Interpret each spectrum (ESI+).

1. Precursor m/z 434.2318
main peaks, > 10 %: [434.2324 [precursor] / 376.1907 [C24H26NO3+ (loss of C3H6O)] / 130.0651 [C9H8N+]]
Result: Ion C27H32NO4+, likely [M+H]+ of C27H31NO4; structure open. Class: Naphthopyrans. Estimated probability 0.97. Retention 11.7 min.
Chance of each structure for C27H31NO4 [M+H]+: CC1(C)OC23CCC4(C)C(O)(CCC5Cc6c([nH]c7ccccc67)C54C)C2=CC(=O)C1O3 (0.24); CC1(C)OC23CCC4(C)C(=C2CC(=O)C1O3)C(O)CC1Cc2c([nH]c3ccccc23)C14C (0.09); CC1(C)OC23CCC4(C)C(CCC5(O)Cc6c([nH]c7ccccc67)C54C)C2=CC(=O)C1O3 (in silico) (0.07); not listed (0.60)

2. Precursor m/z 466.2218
main peaks, > 10 %: [466.2211 [precursor] / 433.2237 / 431.2081 [C27H29NO4+•] / 420.2169 [C26H30NO4+ (loss of CH2O2)] / 391.1766 [C24H25NO4+•] / 373.1668 [C24H23NO3+•] / 362.1757 [C23H24NO3+ (loss of C4H8O3)] / 286.1569 [C18H22O3+•] / 145.0525 [C9H7NO+•] / 120.0444 [C7H6NO+]]
Result: Tentative composition C27H32NO6+. Estimated probability 0.76. Retention 11.7 min.

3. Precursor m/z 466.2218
main peaks, > 10 %: [466.2220 [precursor] / 433.2250 / 431.2079 [C27H29NO4+•] / 420.2158 [C26H30NO4+ (loss of CH2O2)] / 391.1774 [C24H25NO4+•] / 373.1673 [C24H23NO3+•] / 362.1746 [C23H24NO3+ (loss of C4H8O3)] / 359.1513 [C23H21NO3+•] / 145.0522 [C9H7NO+•] / 120.0444 [C7H6NO+]]
Result: Tentative composition C27H32NO6+. Estimated probability 0.76. Retention 11.8 min.

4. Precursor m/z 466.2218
main peaks, > 10 %: [418.2007 [C26H28NO4+ (loss of CH4O2)] / 400.1914 [C26H26NO3+ (loss of CH6O3)] / 342.1486 / 241.1217 [C16H17O2+] / 213.0915 [C14H13O2+] / 157.0997 / 146.0604 [C9H8NO+] / 145.0523 [C9H7NO+•] / 120.0444 [C7H6NO+] / 117.0575 [C8H7N+•]]
Result: The ion is C27H32NO6+. Estimated probability 0.94. Retention 11.8 min.

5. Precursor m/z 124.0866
main peaks, > 10 %: [124.0867 [precursor] / 83.0602 [C4H7N2+ (loss of C2H3N)] / 42.0334 [C2H4N+ (loss of C4H6N2)]]
other peaks, ≤ 10 %: [84.0804 / 66.0337 / 65.9933 / 59.0603 [C2H7N2+ (loss of C4H3N)] / 57.9341]
Result: The ion is C6H10N3+. Estimated probability 0.98. Retention 11.8 min.

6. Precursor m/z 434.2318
main peaks, > 10 %: [434.2315 [precursor] / 376.1908 [C24H26NO3+ (loss of C3H6O)] / 130.0651 [C9H8N+]]
other peaks, ≤ 10 %: [416.2212 [C27H30NO3+ (loss of H2O)] / 362.1758]
Result: Ion C27H32NO4+, likely [M+H]+ of C27H31NO4; structure open. Class: Naphthopyrans. Estimated probability 0.97. Retention 11.8 min.
Chance of each structure for C27H31NO4 [M+H]+: CC1(C)OC23CCC4(C)C(O)(CCC5Cc6c([nH]c7ccccc67)C54C)C2=CC(=O)C1O3 (0.24); CC1(C)OC23CCC4(C)C(=C2CC(=O)C1O3)C(O)CC1Cc2c([nH]c3ccccc23)C14C (0.09); CC1(C)OC23CCC4(C)C(CCC5(O)Cc6c([nH]c7ccccc67)C54C)C2=CC(=O)C1O3 (in silico) (0.07); not listed (0.60)

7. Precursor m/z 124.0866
main peaks, > 10 %: [124.0868 [precursor] / 83.0600 [C4H7N2+ (loss of C2H3N)] / 66.0338 [C4H4N+ (loss of C2H6N2)] / 42.0335 [C2H4N+ (loss of C4H6N2)]]
other peaks, ≤ 10 %: [107.0603 [C6H7N2+ (loss of NH3)] / 80.0506 / 56.0495 [C3H6N+ (loss of C3H4N2)]]
Result: The ion is C6H10N3+. Estimated probability 1.00. Retention 11.8 min.

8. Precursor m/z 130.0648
main peaks, > 10 %: [130.0653 [precursor] / 103.0538 [C8H7+ (loss of HCN)] / 77.0381 [C6H5+ (loss of C3H3N)] / 42.0337 [C2H4N+ (loss of C7H4)]]
other peaks, ≤ 10 %: [128.0484 / 115.0496 / 103.1327 / 59.9290 / 56.0505 / 44.9622]
Result: Ion C9H8N+, likely [M+H]+ of C9H7N; structure open. Estimated probability 0.92. Retention 11.8 min.
Chance of each structure for C9H7N [M+H]+: Isoquinoline, c1ccc2cnccc2c1 (0.26); Quinoline, c1ccc2ncccc2c1 (0.12); not listed (0.62)

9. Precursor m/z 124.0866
main peaks, > 10 %: [124.0869 [precursor] / 83.0604 [C4H7N2+ (loss of C2H3N)] / 42.0332 [C2H4N+ (loss of C4H6N2)]]
other peaks, ≤ 10 %: [107.0592 / 66.0334 [C4H4N+ (loss of C2H6N2)]]
Result: The ion is C6H10N3+. Estimated probability 1.00. Retention 11.8 min.

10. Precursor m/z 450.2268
main peaks, > 10 %: [229.1214 [C15H17O2+] / 201.0917 / 146.0599 [C9H8NO+] / 128.0497 [C9H6N+]]
other peaks, ≤ 10 %: [191.1054 [C12H15O2+] / 190.0995 / 187.1110 [C13H15O+] / 175.0761 / 119.0853 [C9H11+] / 118.0649 [C8H8N+]]
Result: The ion is C27H32NO5+. Estimated probability 0.91. Retention 11.8 min.

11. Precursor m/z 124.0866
main peaks, > 10 %: [124.0871 [precursor] / 107.0607 [C6H7N2+ (loss of NH3)] / 83.0599 [C4H7N2+ (loss of C2H3N)] / 42.0336 [C2H4N+ (loss of C4H6N2)]]
other peaks, ≤ 10 %: [79.0549 / 66.0330 [C4H4N+ (loss of C2H6N2)] / 53.0377 / 43.0531 / 43.0282]
Result: The ion is C6H10N3+. Estimated probability 1.00. Retention 11.8 min.

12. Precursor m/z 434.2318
main peaks, > 10 %: [434.2319 [precursor] / 376.1907 [C24H26NO3+ (loss of C3H6O)] / 130.0648 [C9H8N+]]
other peaks, ≤ 10 %: [416.2247]
Result: Ion C27H32NO4+, likely [M+H]+ of C27H31NO4; structure open. Class: Naphthopyrans. Estimated probability 0.97. Retention 11.8 min.
Chance of each structure for C27H31NO4 [M+H]+: CC1(C)OC23CCC4(C)C(O)(CCC5Cc6c([nH]c7ccccc67)C54C)C2=CC(=O)C1O3 (0.24); CC1(C)OC23CCC4(C)C(=C2CC(=O)C1O3)C(O)CC1Cc2c([nH]c3ccccc23)C14C (0.09); CC1(C)OC23CCC4(C)C(CCC5(O)Cc6c([nH]c7ccccc67)C54C)C2=CC(=O)C1O3 (in silico) (0.07); not listed (0.60)

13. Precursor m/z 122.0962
main peaks, > 10 %: [107.0723 [C7H9N+•] / 106.0650 [C7H8N+ (loss of CH4)] / 92.0473 / 79.0547 [C6H7+ (loss of C2H5N)] / 77.0379 [C6H5+ (loss of C2H7N)] / 66.0459 / 66.0324 / 51.0228 [C4H3+ (loss of C4H9N)] / 42.0335 [C2H4N+ (loss of C6H8)] / 41.0381 [C3H5+ (loss of C5H7N)]]
Result: Ion C8H12N+, likely [M+H]+ of C8H11N; structure open. Class: Pyridines and derivatives. Estimated probability 0.98. Retention 11.9 min.
Chance of each structure for C8H11N [M+H]+: 2,4,6-Trimethylpyridine, Cc1cc(C)nc(C)c1 (0.28); 2,3,6-trimethylpyridine, Cc1ccc(C)c(C)n1 (0.06); 2,3,5-Trimethylpyridine, Cc1cnc(C)c(C)c1 (0.04); not listed (0.62)

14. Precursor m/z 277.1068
main peaks, > 10 %: [174.0670 [C11H10O2+•] / 146.0727 [C10H10O+•] / 143.0841 / 128.0616 [C10H8+•] / 127.0526 / 115.0538 [C9H7+ (loss of C6H10O5)] / 105.0691 [C8H9+ (loss of C7H8O5)] / 98.9746 / 79.0540 [C6H7+ (loss of C9H10O5)] / 68.9967 [C3HO2+]]
Result: The ion is C15H17O5+. Estimated probability 0.98. Retention 11.9 min.

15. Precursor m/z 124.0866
main peaks, > 10 %: [124.0869 [precursor] / 107.0596 [C6H7N2+ (loss of NH3)] / 83.0605 [C4H7N2+ (loss of C2H3N)] / 42.0333 [C2H4N+ (loss of C4H6N2)]]
other peaks, ≤ 10 %: [66.0341 [C4H4N+ (loss of C2H6N2)]]
Result: The ion is C6H10N3+. Estimated probability 1.00. Retention 11.9 min.

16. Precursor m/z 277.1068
main peaks, > 10 %: [277.1065 [precursor] / 235.0956 [C13H15O4+ (loss of C2H2O)] / 217.0855 [C13H13O3+ (loss of C2H4O2)]]
other peaks, ≤ 10 %: [218.0880 / 215.1314 / 191.0859 / 171.0815 / 161.0956 [C11H13O+ (loss of C4H4O4)] / 81.0682 / 71.0843]
Result: The ion is C15H17O5+. Estimated probability 0.96. Retention 11.9 min.

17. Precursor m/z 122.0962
main peaks, > 10 %: [122.0963 [precursor] / 107.0721 [C7H9N+•] / 79.0537 [C6H7+ (loss of C2H5N)]]
other peaks, ≤ 10 %: [106.0635 / 94.0637 / 77.0387 [C6H5+ (loss of C2H7N)] / 68.0490 [C4H6N+ (loss of C4H6)] / 67.0546 [C5H7+ (loss of C3H5N)] / 53.0387 [C4H5+ (loss of C4H7N)] / 43.0163]
Result: Ion C8H12N+, likely [M+H]+ of C8H11N; structure open. Class: Pyridines and derivatives. Estimated probability 0.95. Retention 11.9 min.
Chance of each structure for C8H11N [M+H]+: 2,4,6-Trimethylpyridine, Cc1cc(C)nc(C)c1 (0.48); 2,3,6-trimethylpyridine, Cc1ccc(C)c(C)n1 (0.06); not listed (0.46)

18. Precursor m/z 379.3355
main peaks, > 10 %: [379.3365 [precursor] / 309.2571 [C23H33+ (loss of C5H10)] / 295.2420 [C22H31+ (loss of C6H12)] / 253.1949 [C19H25+ (loss of C9H18)] / 159.1167 [C12H15+] / 145.1012 [C11H13+] / 125.1322 [C9H17+] / 83.0856 [C6H11+] / 69.0693 [C5H9+] / 57.0694 [C4H9+]]
Result: The ion is C28H43+. Class: Steroids and steroid derivatives. Estimated probability 1.00. Retention 11.9 min.
Chance of each structure: Ergosterol, CC(C)C(C)C=CC(C)C1CCC2C3=CC=C4CC(O)CCC4(C)C3CCC21C as [M+H-H2O]+ (0.26); CC(C)C(C)C=CC(C)C1CCC2C3C(O)C=C4CC(O)CCC4(C)C3CCC12C as [M+H-2H2O]+ (0.08); CC1=C(C=CC2=CCCC3(C)C2CCC3C(C)C=CC(C)C(C)C)CC(O)CC1 as [M+H-H2O]+ (0.04); ergosta-7,22-diene-3beta,6beta-diol, CC(C)C(C)C=CC(C)C1CCC2C3=CC(O)C4CC(O)CCC4(C)C3CCC21C as [M+H-2H2O]+ (0.03); not listed (0.59)

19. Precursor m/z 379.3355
main peaks, > 10 %: [159.1164 [C12H15+] / 145.1010 [C11H13+] / 83.0855 [C6H11+] / 69.0697 [C5H9+] / 57.0695 [C4H9+]]
other peaks, ≤ 10 %: [379.3376 [precursor] / 125.1322 [C9H17+] / 95.0849 [C7H11+] / 81.0696 [C6H9+] / 67.0536 [C5H7+]]
Result: The ion is C28H43+. Class: Steroids and steroid derivatives. Estimated probability 1.00. Retention 11.9 min.
Chance of each structure: Ergosterol, CC(C)C(C)C=CC(C)C1CCC2C3=CC=C4CC(O)CCC4(C)C3CCC21C as [M+H-H2O]+ (0.26); CC(C)C(C)C=CC(C)C1CCC2C3C(O)C=C4CC(O)CCC4(C)C3CCC12C as [M+H-2H2O]+ (0.08); CC1=C(C=CC2=CCCC3(C)C2CCC3C(C)C=CC(C)C(C)C)CC(O)CC1 as [M+H-H2O]+ (0.04); ergosta-7,22-diene-3beta,6beta-diol, CC(C)C(C)C=CC(C)C1CCC2C3=CC(O)C4CC(O)CCC4(C)C3CCC21C as [M+H-2H2O]+ (0.03); not listed (0.59)

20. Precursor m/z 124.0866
main peaks, > 10 %: [124.0871 [precursor] / 107.0598 [C6H7N2+ (loss of NH3)] / 83.0605 [C4H7N2+ (loss of C2H3N)] / 66.0336 [C4H4N+ (loss of C2H6N2)] / 42.0333 [C2H4N+ (loss of C4H6N2)]]
other peaks, ≤ 10 %: [67.9346 / 42.0591]
Result: The ion is C6H10N3+. Estimated probability 1.00. Retention 12.0 min.

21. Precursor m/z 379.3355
main peaks, > 10 %: [379.3359 [precursor] / 309.2579 [C23H33+ (loss of C5H10)] / 295.2422 [C22H31+ (loss of C6H12)] / 253.1950 [C19H25+ (loss of C9H18)] / 159.1161 [C12H15+] / 145.1015 [C11H13+] / 125.1324 [C9H17+] / 83.0853 [C6H11+] / 69.0696 [C5H9+] / 57.0694 [C4H9+]]
Result: The ion is C28H43+. Class: Steroids and steroid derivatives. Estimated probability 1.00. Retention 12.0 min.
Chance of each structure: Ergosterol, CC(C)C(C)C=CC(C)C1CCC2C3=CC=C4CC(O)CCC4(C)C3CCC21C as [M+H-H2O]+ (0.26); CC(C)C(C)C=CC(C)C1CCC2C3C(O)C=C4CC(O)CCC4(C)C3CCC12C as [M+H-2H2O]+ (0.08); CC1=C(C=CC2=CCCC3(C)C2CCC3C(C)C=CC(C)C(C)C)CC(O)CC1 as [M+H-H2O]+ (0.04); ergosta-7,22-diene-3beta,6beta-diol, CC(C)C(C)C=CC(C)C1CCC2C3=CC(O)C4CC(O)CCC4(C)C3CCC21C as [M+H-2H2O]+ (0.03); not listed (0.59)

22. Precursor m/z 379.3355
main peaks, > 10 %: [159.1162 [C12H15+] / 145.1012 [C11H13+] / 83.0854 [C6H11+] / 69.0696 [C5H9+] / 57.0696 [C4H9+]]
other peaks, ≤ 10 %: [199.1476 [C15H19+ (loss of C13H24)] / 147.1161 [C11H15+] / 125.1322 [C9H17+] / 95.0850 [C7H11+] / 81.0696 [C6H9+]]
Result: The ion is C28H43+. Class: Steroids and steroid derivatives. Estimated probability 1.00. Retention 12.0 min.
Chance of each structure: Ergosterol, CC(C)C(C)C=CC(C)C1CCC2C3=CC=C4CC(O)CCC4(C)C3CCC21C as [M+H-H2O]+ (0.26); CC(C)C(C)C=CC(C)C1CCC2C3C(O)C=C4CC(O)CCC4(C)C3CCC12C as [M+H-2H2O]+ (0.08); CC1=C(C=CC2=CCCC3(C)C2CCC3C(C)C=CC(C)C(C)C)CC(O)CC1 as [M+H-H2O]+ (0.04); ergosta-7,22-diene-3beta,6beta-diol, CC(C)C(C)C=CC(C)C1CCC2C3=CC(O)C4CC(O)CCC4(C)C3CCC21C as [M+H-2H2O]+ (0.03); not listed (0.59)

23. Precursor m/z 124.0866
main peaks, > 10 %: [124.0864 [precursor] / 83.0599 [C4H7N2+ (loss of C2H3N)] / 42.0331 [C2H4N+ (loss of C4H6N2)]]
other peaks, ≤ 10 %: [107.0599 [C6H7N2+ (loss of NH3)] / 67.9336 / 66.0331 [C4H4N+ (loss of C2H6N2)] / 59.0586]
Result: The ion is C6H10N3+. Estimated probability 1.00. Retention 12.0 min.

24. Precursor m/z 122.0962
main peaks, > 10 %: [122.0961 [precursor] / 107.0723 [C7H9N+•] / 79.0539 [C6H7+ (loss of C2H5N)] / 53.0376 [C4H5+ (loss of C4H7N)] / 41.0382 [C3H5+ (loss of C5H7N)]]
other peaks, ≤ 10 %: [120.0777 / 106.0644 [C7H8N+ (loss of CH4)] / 81.0691 [C6H9+ (loss of C2H3N)] / 65.0385]
Result: Ion C8H12N+, likely [M+H]+ of C8H11N; structure open. Class: Pyridines and derivatives. Estimated probability 0.99. Retention 12.0 min.
Chance of each structure for C8H11N [M+H]+: 2,4,6-Trimethylpyridine, Cc1cc(C)nc(C)c1 (0.48); 2,3,6-trimethylpyridine, Cc1ccc(C)c(C)n1 (0.06); not listed (0.46)

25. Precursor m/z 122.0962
main peaks, > 10 %: [106.0645 [C7H8N+ (loss of CH4)] / 92.0485 [C6H6N+ (loss of C2H6)] / 80.0490 [C5H6N+ (loss of C3H6)] / 79.0544 [C6H7+ (loss of C2H5N)] / 78.0320 / 77.0384 [C6H5+ (loss of C2H7N)] / 65.0375 [C5H5+ (loss of C3H7N)] / 53.0384 [C4H5+ (loss of C4H7N)] / 51.0224 [C4H3+ (loss of C4H9N)] / 41.0381 [C3H5+ (loss of C5H7N)]]
Result: Ion C8H12N+, likely [M+H]+ of C8H11N; structure open. Class: Pyridines and derivatives. Estimated probability 0.97. Retention 12.0 min.
Chance of each structure for C8H11N [M+H]+: 2,4,6-Trimethylpyridine, Cc1cc(C)nc(C)c1 (0.28); 2,3,6-trimethylpyridine, Cc1ccc(C)c(C)n1 (0.06); 2,3,5-Trimethylpyridine, Cc1cnc(C)c(C)c1 (0.04); not listed (0.62)

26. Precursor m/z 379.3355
main peaks, > 10 %: [379.3363 [precursor] / 309.2584 [C23H33+ (loss of C5H10)] / 295.2420 [C22H31+ (loss of C6H12)] / 253.1953 [C19H25+ (loss of C9H18)] / 145.1013 [C11H13+] / 125.1325 [C9H17+] / 83.0856 [C6H11+] / 69.0695 [C5H9+] / 57.0695 [C4H9+]]
other peaks, ≤ 10 %: [239.1798 [C18H23+ (loss of C10H20)]]
Result: The ion is C28H43+. Class: Steroids and steroid derivatives. Estimated probability 1.00. Retention 12.0 min.
Chance of each structure: Ergosterol, CC(C)C(C)C=CC(C)C1CCC2C3=CC=C4CC(O)CCC4(C)C3CCC21C as [M+H-H2O]+ (0.26); CC(C)C(C)C=CC(C)C1CCC2C3C(O)C=C4CC(O)CCC4(C)C3CCC12C as [M+H-2H2O]+ (0.08); CC1=C(C=CC2=CCCC3(C)C2CCC3C(C)C=CC(C)C(C)C)CC(O)CC1 as [M+H-H2O]+ (0.04); ergosta-7,22-diene-3beta,6beta-diol, CC(C)C(C)C=CC(C)C1CCC2C3=CC(O)C4CC(O)CCC4(C)C3CCC21C as [M+H-2H2O]+ (0.03); not listed (0.59)

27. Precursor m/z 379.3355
main peaks, > 10 %: [159.1160 [C12H15+] / 145.1004 [C11H13+] / 83.0853 [C6H11+] / 69.0696 [C5H9+] / 57.0697 [C4H9+]]
other peaks, ≤ 10 %: [379.3346 [precursor] / 253.1948 [C19H25+ (loss of C9H18)] / 125.1324 [C9H17+] / 107.0847 [C8H11+] / 81.0697 [C6H9+]]
Result: The ion is C28H43+. Class: Steroids and steroid derivatives. Estimated probability 1.00. Retention 12.0 min.
Chance of each structure: Ergosterol, CC(C)C(C)C=CC(C)C1CCC2C3=CC=C4CC(O)CCC4(C)C3CCC21C as [M+H-H2O]+ (0.26); CC(C)C(C)C=CC(C)C1CCC2C3C(O)C=C4CC(O)CCC4(C)C3CCC12C as [M+H-2H2O]+ (0.08); CC1=C(C=CC2=CCCC3(C)C2CCC3C(C)C=CC(C)C(C)C)CC(O)CC1 as [M+H-H2O]+ (0.04); ergosta-7,22-diene-3beta,6beta-diol, CC(C)C(C)C=CC(C)C1CCC2C3=CC(O)C4CC(O)CCC4(C)C3CCC21C as [M+H-2H2O]+ (0.03); not listed (0.59)

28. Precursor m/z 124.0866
main peaks, > 10 %: [124.0867 [precursor] / 83.0604 [C4H7N2+ (loss of C2H3N)] / 42.0332 [C2H4N+ (loss of C4H6N2)]]
other peaks, ≤ 10 %: [107.0598 [C6H7N2+ (loss of NH3)] / 66.0329]
Result: The ion is C6H10N3+. Estimated probability 1.00. Retention 12.0 min.

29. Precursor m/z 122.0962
main peaks, > 10 %: [120.0821 / 107.0719 [C7H9N+•] / 106.0644 [C7H8N+ (loss of CH4)] / 79.0539 [C6H7+ (loss of C2H5N)] / 77.0386 [C6H5+ (loss of C2H7N)] / 65.0381 [C5H5+ (loss of C3H7N)] / 53.0382 [C4H5+ (loss of C4H7N)] / 51.0231 [C4H3+ (loss of C4H9N)] / 42.0330 [C2H4N+ (loss of C6H8)] / 41.0385 [C3H5+ (loss of C5H7N)]]
Result: The ion is C8H12N+. Class: Pyridines and derivatives. Estimated probability 1.00. Retention 12.0 min.

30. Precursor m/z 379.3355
main peaks, > 10 %: [379.3364 [precursor] / 309.2592 / 295.2415 [C22H31+ (loss of C6H12)] / 253.1953 [C19H25+ (loss of C9H18)] / 159.1170 [C12H15+] / 145.1018 [C11H13+] / 125.1323 [C9H17+] / 83.0852 [C6H11+] / 69.0696 [C5H9+] / 57.0696 [C4H9+]]
Result: The ion is C28H43+. Class: Steroids and steroid derivatives. Estimated probability 1.00. Retention 12.0 min.
Chance of each structure: Ergosterol, CC(C)C(C)C=CC(C)C1CCC2C3=CC=C4CC(O)CCC4(C)C3CCC21C as [M+H-H2O]+ (0.26); CC(C)C(C)C=CC(C)C1CCC2C3C(O)C=C4CC(O)CCC4(C)C3CCC12C as [M+H-2H2O]+ (0.08); CC1=C(C=CC2=CCCC3(C)C2CCC3C(C)C=CC(C)C(C)C)CC(O)CC1 as [M+H-H2O]+ (0.04); ergosta-7,22-diene-3beta,6beta-diol, CC(C)C(C)C=CC(C)C1CCC2C3=CC(O)C4CC(O)CCC4(C)C3CCC21C as [M+H-2H2O]+ (0.03); not listed (0.59)

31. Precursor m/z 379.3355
main peaks, > 10 %: [159.1165 [C12H15+] / 145.1014 [C11H13+] / 133.1014 [C10H13+] / 125.1327 [C9H17+] / 83.0855 [C6H11+] / 69.0697 [C5H9+] / 57.0697 [C4H9+]]
other peaks, ≤ 10 %: [149.1328 [C11H17+] / 147.1163 [C11H15+] / 107.0859 [C8H11+]]
Result: The ion is C28H43+. Class: Steroids and steroid derivatives. Estimated probability 1.00. Retention 12.0 min.
Chance of each structure: Ergosterol, CC(C)C(C)C=CC(C)C1CCC2C3=CC=C4CC(O)CCC4(C)C3CCC21C as [M+H-H2O]+ (0.26); CC(C)C(C)C=CC(C)C1CCC2C3C(O)C=C4CC(O)CCC4(C)C3CCC12C as [M+H-2H2O]+ (0.08); CC1=C(C=CC2=CCCC3(C)C2CCC3C(C)C=CC(C)C(C)C)CC(O)CC1 as [M+H-H2O]+ (0.04); ergosta-7,22-diene-3beta,6beta-diol, CC(C)C(C)C=CC(C)C1CCC2C3=CC(O)C4CC(O)CCC4(C)C3CCC21C as [M+H-2H2O]+ (0.03); not listed (0.59)

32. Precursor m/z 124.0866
main peaks, > 10 %: [124.0870 [precursor] / 107.0597 [C6H7N2+ (loss of NH3)] / 83.0603 [C4H7N2+ (loss of C2H3N)] / 42.0335 [C2H4N+ (loss of C4H6N2)]]
other peaks, ≤ 10 %: [66.0330 [C4H4N+ (loss of C2H6N2)]]
Result: The ion is C6H10N3+. Estimated probability 1.00. Retention 12.0 min.

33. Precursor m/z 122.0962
main peaks, > 10 %: [122.0965 [precursor] / 79.0543 [C6H7+ (loss of C2H5N)] / 53.0379 [C4H5+ (loss of C4H7N)]]
other peaks, ≤ 10 %: [107.0723 [C7H9N+•] / 106.0638 / 81.0695 [C6H9+ (loss of C2H3N)] / 80.0478 / 78.0340 [C5H4N+ (loss of C3H8)] / 77.0385 [C6H5+ (loss of C2H7N)] / 65.0382 [C5H5+ (loss of C3H7N)]]
Result: Ion C8H12N+, likely [M+H]+ of C8H11N; structure open. Class: Pyridines and derivatives. Estimated probability 0.96. Retention 12.0 min.
Chance of each structure for C8H11N [M+H]+: 2,4,6-Trimethylpyridine, Cc1cc(C)nc(C)c1 (0.48); 2,3,6-trimethylpyridine, Cc1ccc(C)c(C)n1 (0.06); not listed (0.46)

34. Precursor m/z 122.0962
main peaks, > 10 %: [107.0731 [C7H9N+•] / 106.0650 [C7H8N+ (loss of CH4)] / 92.0485 [C6H6N+ (loss of C2H6)] / 80.0488 [C5H6N+ (loss of C3H6)] / 79.0542 [C6H7+ (loss of C2H5N)] / 77.0388 [C6H5+ (loss of C2H7N)] / 66.0456 / 53.0381 [C4H5+ (loss of C4H7N)] / 51.0227 [C4H3+ (loss of C4H9N)] / 41.0385 [C3H5+ (loss of C5H7N)]]
Result: The ion is C8H12N+. Class: Pyridines and derivatives. Estimated probability 1.00. Retention 12.0 min.

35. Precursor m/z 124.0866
main peaks, > 10 %: [124.0868 [precursor] / 83.0601 [C4H7N2+ (loss of C2H3N)] / 66.0340 [C4H4N+ (loss of C2H6N2)] / 42.0333 [C2H4N+ (loss of C4H6N2)]]
other peaks, ≤ 10 %: [107.0588]
Result: The ion is C6H10N3+. Estimated probability 1.00. Retention 12.1 min.

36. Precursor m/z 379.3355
main peaks, > 10 %: [379.3358 [precursor] / 295.2409 [C22H31+ (loss of C6H12)] / 253.1950 [C19H25+ (loss of C9H18)] / 173.1317 [C13H17+] / 145.0988 / 125.1319 [C9H17+] / 123.1156 [C9H15+] / 83.0855 [C6H11+] / 69.0697 [C5H9+] / 57.0694 [C4H9+]]
Result: The ion is C28H43+. Class: Steroids and steroid derivatives. Estimated probability 1.00. Retention 12.1 min.
Chance of each structure: Ergosterol, CC(C)C(C)C=CC(C)C1CCC2C3=CC=C4CC(O)CCC4(C)C3CCC21C as [M+H-H2O]+ (0.26); CC(C)C(C)C=CC(C)C1CCC2C3C(O)C=C4CC(O)CCC4(C)C3CCC12C as [M+H-2H2O]+ (0.08); CC1=C(C=CC2=CCCC3(C)C2CCC3C(C)C=CC(C)C(C)C)CC(O)CC1 as [M+H-H2O]+ (0.04); ergosta-7,22-diene-3beta,6beta-diol, CC(C)C(C)C=CC(C)C1CCC2C3=CC(O)C4CC(O)CCC4(C)C3CCC21C as [M+H-2H2O]+ (0.03); not listed (0.59)

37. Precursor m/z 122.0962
main peaks, > 10 %: [106.0642 [C7H8N+ (loss of CH4)] / 92.0498 [C6H6N+ (loss of C2H6)] / 91.0529 / 91.0413 / 79.0541 [C6H7+ (loss of C2H5N)] / 77.0380 [C6H5+ (loss of C2H7N)] / 66.0452 / 54.0332 [C3H4N+ (loss of C5H8)] / 42.0334 [C2H4N+ (loss of C6H8)] / 41.0379 [C3H5+ (loss of C5H7N)]]
Result: Ion C8H12N+, likely [M+H]+ of C8H11N; structure open. Class: Pyridines and derivatives. Estimated probability 0.95. Retention 12.1 min.
Chance of each structure for C8H11N [M+H]+: 2,4,6-Trimethylpyridine, Cc1cc(C)nc(C)c1 (0.28); 2,3,6-trimethylpyridine, Cc1ccc(C)c(C)n1 (0.06); 2,3,5-Trimethylpyridine, Cc1cnc(C)c(C)c1 (0.04); not listed (0.62)

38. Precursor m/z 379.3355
main peaks, > 10 %: [379.3345 [precursor] / 309.2563 [C23H33+ (loss of C5H10)] / 255.2107 [C19H27+ (loss of C9H16)] / 253.1998 / 201.1646 / 159.1157 [C12H15+] / 145.1008 [C11H13+] / 125.1318 [C9H17+] / 69.0696 [C5H9+] / 57.0696 [C4H9+]]
Result: The ion is C28H43+. Class: Steroids and steroid derivatives. Estimated probability 1.00. Retention 12.1 min.
Chance of each structure: Ergosterol, CC(C)C(C)C=CC(C)C1CCC2C3=CC=C4CC(O)CCC4(C)C3CCC21C as [M+H-H2O]+ (0.26); CC(C)C(C)C=CC(C)C1CCC2C3C(O)C=C4CC(O)CCC4(C)C3CCC12C as [M+H-2H2O]+ (0.08); CC1=C(C=CC2=CCCC3(C)C2CCC3C(C)C=CC(C)C(C)C)CC(O)CC1 as [M+H-H2O]+ (0.04); ergosta-7,22-diene-3beta,6beta-diol, CC(C)C(C)C=CC(C)C1CCC2C3=CC(O)C4CC(O)CCC4(C)C3CCC21C as [M+H-2H2O]+ (0.03); not listed (0.59)

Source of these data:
Species: Aspergillus section Flavi
MS platform: Agilent Quadrupole Time-of-Flight LC/MS
Study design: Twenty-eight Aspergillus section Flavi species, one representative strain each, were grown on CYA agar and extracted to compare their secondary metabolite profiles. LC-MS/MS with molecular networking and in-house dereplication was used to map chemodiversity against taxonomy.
Material: agar culture plugs
Time: 7 days
Extract: isopropanol:ethyl acetate (1:3) with 1% formic acid
Medium: Czapek yeast agar (CYA)
Project: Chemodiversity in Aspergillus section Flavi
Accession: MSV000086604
